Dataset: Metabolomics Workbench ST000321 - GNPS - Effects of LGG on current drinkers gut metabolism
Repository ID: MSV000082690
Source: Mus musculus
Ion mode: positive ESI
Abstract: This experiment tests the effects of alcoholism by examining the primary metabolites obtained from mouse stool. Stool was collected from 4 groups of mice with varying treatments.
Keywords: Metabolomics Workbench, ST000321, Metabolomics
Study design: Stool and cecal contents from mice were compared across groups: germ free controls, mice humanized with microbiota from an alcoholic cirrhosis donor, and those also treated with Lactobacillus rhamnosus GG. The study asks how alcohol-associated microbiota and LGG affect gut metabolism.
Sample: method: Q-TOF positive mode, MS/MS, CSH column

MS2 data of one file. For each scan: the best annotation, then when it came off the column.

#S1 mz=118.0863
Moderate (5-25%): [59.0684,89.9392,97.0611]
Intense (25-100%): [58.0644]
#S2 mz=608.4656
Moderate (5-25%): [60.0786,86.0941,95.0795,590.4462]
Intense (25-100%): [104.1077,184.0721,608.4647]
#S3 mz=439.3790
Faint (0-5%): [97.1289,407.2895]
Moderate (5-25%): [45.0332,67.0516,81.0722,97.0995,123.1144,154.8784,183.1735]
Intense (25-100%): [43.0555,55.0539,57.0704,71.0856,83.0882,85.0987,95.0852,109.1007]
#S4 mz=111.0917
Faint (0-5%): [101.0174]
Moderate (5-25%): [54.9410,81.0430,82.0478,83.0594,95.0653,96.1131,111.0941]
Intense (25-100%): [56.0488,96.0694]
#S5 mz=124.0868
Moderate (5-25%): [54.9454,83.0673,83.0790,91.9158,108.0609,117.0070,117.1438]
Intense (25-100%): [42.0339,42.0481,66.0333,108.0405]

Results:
S1 (118.0863): Composition C5H12NO2+; not identified further. Observed at 4.2 min.
Peaks:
  58.0644 = C3H8N+ (C2H4O2 lost)
S2 (608.4656): Lipid: LPC 24:0 (C32H66NO7P, [M+H]+). Observed at 4.1 min.
Peaks:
  184.0721 = C5H15NO4P+
  608.4647 = C32H67NO7P+ (precursor)
S3 (439.3790): C27H51O4+; most likely C27H52O5 as [M+H-H2O]+. No structure assigned. Class: Glycerolipids. Observed at 4.4 min.
Peaks:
  45.0332 = C2H5O+
  55.0539 = C4H7+
  57.0704 = C4H9+
  71.0856 = C5H11+
  95.0852 = C7H11+
  109.1007 = C8H13+
  183.1735 = C12H23O+
S4 (111.0917): Composition C6H11N2+; not identified further. Class: Azoles. Observed at 3.9 min.
Peaks:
  56.0488 = C3H6N+ (C3H5N lost)
  83.0594 = C4H7N2+ (C2H4 lost)
S5 (124.0868): C6H10N3+; most likely C6H9N3 as [M+H]+. No structure assigned. Observed at 3.5 min.
Peaks:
  42.0339 = C2H4N+ (C4H6N2 lost)
  66.0333 = C4H4N+ (C2H6N2 lost)
Possible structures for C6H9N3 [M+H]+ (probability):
  2-amino-4,6-dimethylpyrimidine, Cc1cc(C)nc(N)n1, p=31%
  2,5-dimethylpyrimidin-4-amine, Cc1ncc(C)c(N)n1, p=10%
  not listed, p=59%
